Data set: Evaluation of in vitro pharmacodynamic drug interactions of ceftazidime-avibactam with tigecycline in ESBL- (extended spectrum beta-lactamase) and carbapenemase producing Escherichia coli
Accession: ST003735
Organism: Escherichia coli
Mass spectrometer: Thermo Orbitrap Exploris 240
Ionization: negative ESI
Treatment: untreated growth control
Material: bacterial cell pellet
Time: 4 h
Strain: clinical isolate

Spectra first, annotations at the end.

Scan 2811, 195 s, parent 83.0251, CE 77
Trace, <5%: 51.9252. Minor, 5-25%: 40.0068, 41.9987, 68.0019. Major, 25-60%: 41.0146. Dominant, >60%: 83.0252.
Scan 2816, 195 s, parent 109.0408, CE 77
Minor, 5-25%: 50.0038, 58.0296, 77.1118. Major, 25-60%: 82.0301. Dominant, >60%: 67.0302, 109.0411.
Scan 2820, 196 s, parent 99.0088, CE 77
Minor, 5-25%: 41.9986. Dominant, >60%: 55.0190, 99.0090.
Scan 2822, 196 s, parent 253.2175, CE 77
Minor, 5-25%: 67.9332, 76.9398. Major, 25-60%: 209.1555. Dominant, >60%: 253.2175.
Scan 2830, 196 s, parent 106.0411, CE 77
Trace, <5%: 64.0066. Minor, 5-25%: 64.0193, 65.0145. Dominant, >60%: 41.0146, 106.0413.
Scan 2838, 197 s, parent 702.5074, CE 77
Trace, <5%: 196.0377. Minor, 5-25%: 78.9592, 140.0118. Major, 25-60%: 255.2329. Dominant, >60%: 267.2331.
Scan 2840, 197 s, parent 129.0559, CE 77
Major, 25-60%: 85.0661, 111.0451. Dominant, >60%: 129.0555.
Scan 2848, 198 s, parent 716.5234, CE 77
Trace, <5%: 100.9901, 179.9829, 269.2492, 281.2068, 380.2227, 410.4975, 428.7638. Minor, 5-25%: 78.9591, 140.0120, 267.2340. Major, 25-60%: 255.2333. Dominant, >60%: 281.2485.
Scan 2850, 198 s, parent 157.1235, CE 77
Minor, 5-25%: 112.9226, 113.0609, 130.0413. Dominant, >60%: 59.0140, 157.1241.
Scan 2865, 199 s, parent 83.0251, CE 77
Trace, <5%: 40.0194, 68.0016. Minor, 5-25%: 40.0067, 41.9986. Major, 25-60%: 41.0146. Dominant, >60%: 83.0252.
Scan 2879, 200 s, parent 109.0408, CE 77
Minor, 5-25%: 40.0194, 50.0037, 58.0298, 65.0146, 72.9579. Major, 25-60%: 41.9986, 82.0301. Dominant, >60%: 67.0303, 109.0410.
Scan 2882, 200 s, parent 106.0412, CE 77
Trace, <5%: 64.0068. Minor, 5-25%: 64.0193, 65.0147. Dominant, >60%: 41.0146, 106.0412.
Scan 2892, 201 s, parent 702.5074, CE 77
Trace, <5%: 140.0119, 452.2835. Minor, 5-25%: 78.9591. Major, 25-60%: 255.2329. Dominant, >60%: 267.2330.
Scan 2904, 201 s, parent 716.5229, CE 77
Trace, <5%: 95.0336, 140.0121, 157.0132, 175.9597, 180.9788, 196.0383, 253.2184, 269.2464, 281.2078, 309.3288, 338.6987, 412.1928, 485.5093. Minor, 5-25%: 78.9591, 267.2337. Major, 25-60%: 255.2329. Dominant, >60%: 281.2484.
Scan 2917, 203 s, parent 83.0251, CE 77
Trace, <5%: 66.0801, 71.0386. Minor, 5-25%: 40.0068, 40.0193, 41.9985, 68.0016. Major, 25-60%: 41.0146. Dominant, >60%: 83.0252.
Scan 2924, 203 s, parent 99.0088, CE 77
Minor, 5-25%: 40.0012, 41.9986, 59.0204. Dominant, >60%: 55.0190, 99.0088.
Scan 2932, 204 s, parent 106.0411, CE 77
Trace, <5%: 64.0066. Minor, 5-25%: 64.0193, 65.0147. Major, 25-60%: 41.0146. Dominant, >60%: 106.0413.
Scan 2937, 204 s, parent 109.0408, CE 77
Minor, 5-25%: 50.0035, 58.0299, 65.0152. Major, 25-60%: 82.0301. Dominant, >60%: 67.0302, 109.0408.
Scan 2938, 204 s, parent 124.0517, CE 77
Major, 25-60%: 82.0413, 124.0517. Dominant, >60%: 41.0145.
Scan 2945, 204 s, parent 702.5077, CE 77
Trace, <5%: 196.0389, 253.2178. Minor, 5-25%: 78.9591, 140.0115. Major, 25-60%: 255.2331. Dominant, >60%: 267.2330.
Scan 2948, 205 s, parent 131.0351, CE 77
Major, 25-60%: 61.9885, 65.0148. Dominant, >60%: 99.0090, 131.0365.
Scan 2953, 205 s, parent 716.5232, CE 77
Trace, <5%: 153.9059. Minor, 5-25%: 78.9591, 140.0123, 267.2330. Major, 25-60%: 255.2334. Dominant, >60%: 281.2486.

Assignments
2811 (83.0251): Likely formula C3H4N2O ([M-H]-, ion C3H3N2O-).
Ranked candidates for C3H4N2O [M-H]-: 0.43 N-cyanoacetamide, CC(=O)NC#N; 0.57 none of these
Fragment ions: 41.9987 CNO- (C2H3N lost); 68.0019 C2N2O-•; 83.0252 C3H3N2O- precursor
2816 (109.0408): Likely formula C5H6N2O ([M-H]-, ion C5H5N2O-).
Ranked candidates for C5H6N2O [M-H]-: 0.36 N-[(Z)-2-cyanoethenyl]acetamide, CC(=O)NC=CC#N; 0.12 N-(1-cyanoethenyl)acetamide, C=C(C#N)NC(C)=O; 0.04 1-Acetylimidazole, CC(=O)n1ccnc1; 0.48 none of these
Fragment ions: 50.0038 C3N- (C2H5NO lost); 67.0302 C3H3N2- (C2H2O lost); 82.0301 C4H4NO- (HCN lost); 109.0411 C5H5N2O- precursor
2820 (99.0088): Likely formula C4H4O3 ([M-H]-, ion C4H3O3-).
Ranked candidates for C4H4O3 [M-H]-: 0.33 Succinic anhydride, O=C1CCC(=O)O1; 0.05 4-oxobut-3-enoic acid, O=C=CCC(=O)O; 0.04 3-methyloxirene-2-carboxylic acid, CC1=C(C(=O)O)O1; 0.04 2H-oxete-3-carboxylic acid, O=C(O)C1=COC1; 0.54 none of these
Fragment ions: 55.0190 C3H3O- (CO2 lost); 99.0090 C4H3O3- precursor
2822 (253.2175): Ion formula C16H29O2-; adduct and structure open. May be an in-source fragment.
Fragment ions: 209.1555 C13H21O2- (C3H8 lost); 253.2175 C16H29O2- precursor
2830 (106.0411): Ion formula C5H4N3-; adduct and structure open.
Fragment ions: 64.0193 C4H2N- (CH2N2 lost); 65.0145 C3HN2- (C2H3N lost); 106.0413 C5H4N3- precursor
2838 (702.5074): Lipid: PE 16:0_17:1 (C38H74NO8P, [M-H]-). Double-bond positions are not determined.
Fragment ions: 78.9592 O3P-; 140.0118 C2H7NO4P-; 255.2329 C16H31O2-; 267.2331 C17H31O2-
2840 (129.0559): Likely formula C6H10O3 ([M-H]-, ion C6H9O3-).
Ranked candidates for C6H10O3 [M-H]-: 0.08 6-Oxohexanoic acid, O=CCCCCC(=O)O; 0.05 4-keto-n-caproic acid, CCC(=O)CCC(=O)O; 0.03 2-methyl-4-oxopentanoic acid, CC(=O)CC(C)C(=O)O; 0.84 none of these
Fragment ions: 85.0661 C5H9O- (CO2 lost); 111.0451 C6H7O2- (H2O lost); 129.0555 C6H9O3- precursor
2848 (716.5234): phosphatidylethanolamine; PE 16:0_18:1; C39H76NO8P; [M-H]-.
Fragment ions: 78.9591 O3P-; 140.0120 C2H7NO4P-; 255.2333 C16H31O2-; 267.2340 C17H31O2-; 281.2485 C18H33O2-
2850 (157.1235): Likely formula C9H18O2 ([M-H]-, ion C9H17O2-).
Ranked candidates for C9H18O2 [M-H]-: 0.33 3,5,5-trimethyl-hexanoic acid, CC(CC(=O)O)CC(C)(C)C; 0.03 Heptyl acetate, CCCCCCCOC(C)=O; 0.64 none of these
Fragment ions: 59.0140 C2H3O2- (C7H14 lost); 113.0609 C6H9O2- (C3H8 lost); 157.1241 C9H17O2- precursor
2865 (83.0251): Ion formula C3H3N2O-; adduct and structure open.
Fragment ions: 40.0194 C2H2N- (HNCO lost); 41.9986 CNO- (C2H3N lost); 68.0016 C2N2O-•; 83.0252 C3H3N2O- precursor
2879 (109.0408): Likely formula C5H6N2O ([M-H]-, ion C5H5N2O-).
Ranked candidates for C5H6N2O [M-H]-: 0.31 N-[(Z)-2-cyanoethenyl]acetamide, CC(=O)NC=CC#N; 0.08 N-(1-cyanoethenyl)acetamide, C=C(C#N)NC(C)=O; 0.61 none of these
Fragment ions: 40.0194 C2H2N- (C3H3NO lost); 41.9986 CNO- (C4H5N lost); 50.0037 C3N- (C2H5NO lost); 65.0146 C3HN2- (C2H4O lost); 67.0303 C3H3N2- (C2H2O lost); 82.0301 C4H4NO- (HCN lost); 109.0410 C5H5N2O- precursor
2882 (106.0412): Likely formula C5H5N3 ([M-H]-, ion C5H4N3-).
Ranked candidates for C5H5N3 [M-H]-: 0.11 5-ethynyl-1H-imidazol-2-amine, C#Cc1cnc(N)[nH]1; 0.04 CC(CC#N)=NC#N (in silico); 0.85 none of these
Fragment ions: 64.0193 C4H2N- (CH2N2 lost); 65.0147 C3HN2- (C2H3N lost); 106.0412 C5H4N3- precursor
2892 (702.5074): [M-H]- of PE 16:0_17:1, C38H74NO8P (rule-based lipid annotation). Double-bond positions are not determined.
Fragment ions: 78.9591 O3P-; 140.0119 C2H7NO4P-; 255.2329 C16H31O2-; 267.2330 C17H31O2-
2904 (716.5229): Level 3: PE 16:0_18:1 | C39H76NO8P | [M-H]-.
Fragment ions: 78.9591 O3P-; 255.2329 C16H31O2-; 267.2337 C17H31O2-; 281.2484 C18H33O2-
2917 (83.0251): Ion formula C3H3N2O-; adduct and structure open.
Fragment ions: 40.0193 C2H2N- (HNCO lost); 41.9985 CNO- (C2H3N lost); 68.0016 C2N2O-•; 83.0252 C3H3N2O- precursor
2924 (99.0088): Likely formula C4H4O3 ([M-H]-, ion C4H3O3-).
Ranked candidates for C4H4O3 [M-H]-: 0.34 Succinic anhydride, O=C1CCC(=O)O1; 0.66 none of these
Fragment ions: 55.0190 C3H3O- (CO2 lost); 99.0088 C4H3O3- precursor
2932 (106.0411): Ion formula C5H4N3-; adduct and structure open.
Fragment ions: 64.0193 C4H2N- (CH2N2 lost); 65.0147 C3HN2- (C2H3N lost); 106.0413 C5H4N3- precursor
2937 (109.0408): Likely formula C5H6N2O ([M-H]-, ion C5H5N2O-).
Ranked candidates for C5H6N2O [M-H]-: 0.36 N-[(Z)-2-cyanoethenyl]acetamide, CC(=O)NC=CC#N; 0.12 N-(1-cyanoethenyl)acetamide, C=C(C#N)NC(C)=O; 0.04 1-Acetylimidazole, CC(=O)n1ccnc1; 0.48 none of these
Fragment ions: 50.0035 C3N- (C2H5NO lost); 65.0152 C3HN2- (C2H4O lost); 67.0302 C3H3N2- (C2H2O lost); 82.0301 C4H4NO- (HCN lost); 109.0408 C5H5N2O- precursor
2938 (124.0517): Likely formula C5H7N3O ([M-H]-, ion C5H6N3O-).
Fragment ions: 82.0413 C3H4N3- (C2H2O lost); 124.0517 C5H6N3O- precursor
2945 (702.5077): Head-group and chain ions give phosphatidylethanolamine: PE 16:0_17:1, C38H74NO8P, [M-H]-.
Fragment ions: 78.9591 O3P-; 140.0115 C2H7NO4P-; 255.2331 C16H31O2-; 267.2330 C17H31O2-
2948 (131.0351): Ion formula C5H7O4-; adduct and structure open.
Fragment ions: 99.0090 C4H3O3- (CH4O lost); 131.0365 C5H7O4- precursor
2953 (716.5232): PE 16:0_18:1, C39H76NO8P, [M-H]-; phosphatidylethanolamine by its class-specific fragments.
Fragment ions: 78.9591 O3P-; 140.0123 C2H7NO4P-; 255.2334 C16H31O2-; 267.2330 C17H31O2-; 281.2486 C18H33O2-
